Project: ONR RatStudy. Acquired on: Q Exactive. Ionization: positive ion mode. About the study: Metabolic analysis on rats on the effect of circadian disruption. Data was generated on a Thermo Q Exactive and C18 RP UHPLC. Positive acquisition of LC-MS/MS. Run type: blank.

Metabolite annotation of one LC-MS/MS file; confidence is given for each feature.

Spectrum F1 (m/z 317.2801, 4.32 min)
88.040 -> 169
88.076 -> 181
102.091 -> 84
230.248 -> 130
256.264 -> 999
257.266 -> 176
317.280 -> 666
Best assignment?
The ion is C17H37N2O3+.
Candidates for C17H36N2O3 [M+H]+, with the chance of each: CCCCCCCCCCCCN(CCO)CCOC(N)=O (in silico): 11% | none of these: 89%
Peak assignments: 88.040 = C3H6NO2+ | 88.076 = C4H10NO+ | 102.091 = C5H12NO+ | 230.248 = C14H32NO+ (loss of C3H5NO2) | 256.264 = C16H34NO+ (loss of CH3NO2) | 317.280 = precursor

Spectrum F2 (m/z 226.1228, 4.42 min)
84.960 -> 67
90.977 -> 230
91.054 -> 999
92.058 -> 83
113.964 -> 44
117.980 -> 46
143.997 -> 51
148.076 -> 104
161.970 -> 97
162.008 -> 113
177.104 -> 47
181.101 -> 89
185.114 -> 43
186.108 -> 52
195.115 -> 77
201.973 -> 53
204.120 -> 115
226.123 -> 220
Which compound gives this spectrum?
Likely formula C15H15NO ([M+H]+, ion C15H16NO+).
Peak assignments: 91.054 = C7H7+ | 148.076 = C9H10NO+ (loss of C6H6) | 181.101 = C14H13+ (loss of CH3NO) | 226.123 = precursor

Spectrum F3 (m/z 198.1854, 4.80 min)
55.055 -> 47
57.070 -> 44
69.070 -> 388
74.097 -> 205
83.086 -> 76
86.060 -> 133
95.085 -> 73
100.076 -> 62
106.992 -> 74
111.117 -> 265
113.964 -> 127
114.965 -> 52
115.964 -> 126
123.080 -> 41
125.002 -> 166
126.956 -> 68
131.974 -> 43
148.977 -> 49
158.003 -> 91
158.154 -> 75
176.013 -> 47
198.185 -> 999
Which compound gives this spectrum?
The ion is C12H24NO+.
Peak assignments: 55.055 = C4H7+ | 57.070 = C4H9+ | 69.070 = C5H9+ | 74.097 = C4H12N+ | 83.086 = C6H11+ | 86.060 = C4H8NO+ | 95.085 = C7H11+ | 100.076 = C5H10NO+ (loss of C7H14) | 111.117 = C8H15+ (loss of C4H9NO) | 158.154 = C9H20NO+ (loss of C3H4) | 198.185 = precursor

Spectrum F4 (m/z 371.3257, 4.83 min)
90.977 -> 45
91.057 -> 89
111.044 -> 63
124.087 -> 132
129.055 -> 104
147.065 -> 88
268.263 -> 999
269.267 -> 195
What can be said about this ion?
The ion is C21H43N2O3+.
Peak assignments: 111.044 = C6H7O2+ | 129.055 = C6H9O3+ | 268.263 = C17H34NO+

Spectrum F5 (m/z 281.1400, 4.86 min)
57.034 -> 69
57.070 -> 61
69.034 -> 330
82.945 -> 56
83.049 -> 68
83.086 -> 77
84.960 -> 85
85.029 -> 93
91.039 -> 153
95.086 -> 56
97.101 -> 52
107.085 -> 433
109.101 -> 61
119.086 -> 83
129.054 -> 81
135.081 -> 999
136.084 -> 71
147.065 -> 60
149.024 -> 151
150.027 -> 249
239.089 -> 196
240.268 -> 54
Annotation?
The ion is C15H21O5+.
Candidates for C15H22O6 [M+H-H2O]+, with the chance of each: Cc1ccc(C2OC(CO)C(O)C(C(O)CO)O2)cc1C: 27% | Cc1ccc(C2OCC(O)C(C(O)C(O)CO)O2)cc1C: 9% | Cc1ccc(C2OCC(O)C(C(O)C(O)CO)O2)c(C)c1: 7% | none of these: 57%
Peak assignments: 57.034 = C3H5O+ | 57.070 = C4H9+ | 69.034 = C4H5O+ | 83.049 = C5H7O+ | 83.086 = C6H11+ | 85.029 = C4H5O2+ | 91.039 = C3H7O3+ | 95.086 = C7H11+ | 97.101 = C7H13+ | 107.085 = C8H11+ | 109.101 = C8H13+ | 119.086 = C9H11+ | 129.054 = C6H9O3+ | 135.081 = C9H11O+ | 147.065 = C6H11O4+ | 149.024 = C8H5O3+ | 239.089 = C12H15O5+ (loss of C3H6)

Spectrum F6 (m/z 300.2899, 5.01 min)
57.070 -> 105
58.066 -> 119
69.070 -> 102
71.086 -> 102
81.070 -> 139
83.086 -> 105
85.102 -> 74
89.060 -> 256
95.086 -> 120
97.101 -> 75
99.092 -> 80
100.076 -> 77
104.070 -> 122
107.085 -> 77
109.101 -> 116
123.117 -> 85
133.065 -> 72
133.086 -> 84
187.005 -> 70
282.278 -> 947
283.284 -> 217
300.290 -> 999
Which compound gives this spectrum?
Likely formula C18H37NO2 ([M+H]+, ion C18H38NO2+).
Peak assignments: 57.070 = C4H9+ | 58.066 = C3H8N+ | 69.070 = C5H9+ | 71.086 = C5H11+ | 81.070 = C6H9+ | 83.086 = C6H11+ | 85.102 = C6H13+ | 95.086 = C7H11+ | 97.101 = C7H13+ | 100.076 = C5H10NO+ | 104.070 = C4H10NO2+ | 107.085 = C8H11+ | 109.101 = C8H13+ | 123.117 = C9H15+ | 282.278 = C18H36NO+ (loss of H2O) | 300.290 = precursor

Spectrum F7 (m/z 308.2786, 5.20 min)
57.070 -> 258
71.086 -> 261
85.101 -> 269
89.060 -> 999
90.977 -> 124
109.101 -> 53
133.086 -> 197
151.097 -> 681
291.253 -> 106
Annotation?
Likely formula C16H34O4 ([M+NH4]+, ion C16H38NO4+). Class: Organooxygen compounds.
Candidates for C16H34O4 [M+NH4]+, with the chance of each: 2-[2-(2-decoxyethoxy)ethoxy]ethanol, CCCCCCCCCCOCCOCCOCCO: 49% | 2-[2-[2-(8-methylnonoxy)ethoxy]ethoxy]ethanol, CC(C)CCCCCCCOCCOCCOCCO: 14% | 2-[2-[2-(3-methylnonoxy)ethoxy]ethoxy]ethanol, CCCCCCC(C)CCOCCOCCOCCO: 6% | 2-[2-[2-(7-methylnonoxy)ethoxy]ethoxy]ethanol, CCC(C)CCCCCCOCCOCCOCCO: 4% | none of these: 27%
Peak assignments: 57.070 = C4H9+ | 71.086 = C5H11+ | 85.101 = C6H13+ | 109.101 = C8H13+ | 151.097 = C6H15O4+ | 291.253 = C16H35O4+ (loss of NH3)

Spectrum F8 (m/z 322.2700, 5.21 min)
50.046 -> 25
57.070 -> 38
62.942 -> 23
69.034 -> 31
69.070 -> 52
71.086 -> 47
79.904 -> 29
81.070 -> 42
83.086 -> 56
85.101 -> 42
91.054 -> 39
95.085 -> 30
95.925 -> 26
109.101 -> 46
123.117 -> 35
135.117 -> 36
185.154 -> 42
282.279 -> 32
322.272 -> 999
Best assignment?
The ion is C18H37NNaO2+. This ion alone may not settle the call.
Peak assignments: 57.070 = C4H9+ | 69.034 = C4H5O+ | 69.070 = C5H9+ | 71.086 = C5H11+ | 81.070 = C6H9+ | 83.086 = C6H11+ | 85.101 = C6H13+ | 91.054 = C7H7+ | 95.085 = C7H11+ | 109.101 = C8H13+ | 123.117 = C9H15+ | 135.117 = C10H15+ | 185.154 = C11H21O2+ | 282.279 = C18H36NO+ (loss of HNaO) | 322.272 = precursor

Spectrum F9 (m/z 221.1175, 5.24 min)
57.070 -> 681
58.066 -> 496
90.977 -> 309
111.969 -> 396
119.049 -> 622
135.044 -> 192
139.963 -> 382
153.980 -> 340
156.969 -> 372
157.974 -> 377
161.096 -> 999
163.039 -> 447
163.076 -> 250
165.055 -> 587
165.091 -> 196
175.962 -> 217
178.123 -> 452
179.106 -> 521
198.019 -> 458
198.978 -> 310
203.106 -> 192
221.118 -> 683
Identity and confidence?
The ion is C13H17O3+.
Peak assignments: 57.070 = C4H9+ | 119.049 = C8H7O+ | 135.044 = C8H7O2+ (loss of C5H10O) | 161.096 = C11H13O+ (loss of C2H4O2) | 163.039 = C9H7O3+ (loss of C4H10) | 163.076 = C10H11O2+ (loss of C3H6O) | 165.055 = C9H9O3+ (loss of C4H8) | 165.091 = C10H13O2+ (loss of C3H4O) | 179.106 = C11H15O2+ (loss of C2H2O) | 203.106 = C13H15O2+ (loss of H2O) | 221.118 = precursor

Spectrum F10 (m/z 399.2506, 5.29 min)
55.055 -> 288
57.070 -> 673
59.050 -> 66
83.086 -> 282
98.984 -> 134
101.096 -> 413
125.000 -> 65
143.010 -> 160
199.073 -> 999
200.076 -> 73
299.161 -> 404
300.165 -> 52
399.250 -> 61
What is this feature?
The ion is C18H40O7P+. Class: Organic phosphoric acids and derivatives.
Peak assignments: 55.055 = C4H7+ | 57.070 = C4H9+ | 59.050 = C3H7O+ | 83.086 = C6H11+ | 98.984 = H4O4P+ | 101.096 = C6H13O+ | 125.000 = C2H6O4P+ | 143.010 = C2H8O5P+ | 199.073 = C6H16O5P+ | 299.161 = C12H28O6P+ | 399.250 = precursor

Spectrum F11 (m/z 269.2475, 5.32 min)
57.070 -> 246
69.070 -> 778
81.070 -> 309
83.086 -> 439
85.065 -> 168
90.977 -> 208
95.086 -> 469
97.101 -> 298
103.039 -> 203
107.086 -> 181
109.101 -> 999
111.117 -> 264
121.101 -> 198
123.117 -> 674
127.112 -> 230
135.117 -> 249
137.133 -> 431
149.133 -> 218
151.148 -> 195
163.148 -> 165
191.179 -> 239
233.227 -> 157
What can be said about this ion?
Likely formula C17H32O2 ([M+H]+, ion C17H33O2+).
Candidates for C17H32O2 [M+H]+, with the chance of each: CC(O)CC1C(C)(O)CCC2C(C)(C)CCCC21C: 16% | none of these: 84%
Peak assignments: 57.070 = C4H9+ | 69.070 = C5H9+ | 81.070 = C6H9+ | 83.086 = C6H11+ | 85.065 = C5H9O+ | 95.086 = C7H11+ | 97.101 = C7H13+ | 107.086 = C8H11+ | 109.101 = C8H13+ | 111.117 = C8H15+ | 121.101 = C9H13+ | 123.117 = C9H15+ | 127.112 = C8H15O+ | 135.117 = C10H15+ | 137.133 = C10H17+ | 151.148 = C11H19+ | 191.179 = C14H23+ (loss of C3H10O2) | 233.227 = C17H29+ (loss of 2 H2O)

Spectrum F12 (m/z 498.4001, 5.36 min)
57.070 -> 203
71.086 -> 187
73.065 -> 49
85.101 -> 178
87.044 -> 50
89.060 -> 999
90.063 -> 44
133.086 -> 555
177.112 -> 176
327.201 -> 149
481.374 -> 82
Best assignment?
Likely formula C25H52O8 ([M+NH4]+, ion C25H56NO8+). Class: Organooxygen compounds.
Candidates for C25H52O8 [M+NH4]+, with the chance of each: CCCCCCCCCCCOCCOCCOCCOCCOCCOCCOCCO: 47% | none of these: 53%
Peak assignments: 57.070 = C4H9+ | 71.086 = C5H11+ | 73.065 = C4H9O+ | 85.101 = C6H13+ | 87.044 = C4H7O2+ | 89.060 = C4H9O2+ | 133.086 = C6H13O3+ | 177.112 = C8H17O4+ | 327.201 = C14H31O8+ | 481.374 = C25H53O8+ (loss of NH3)
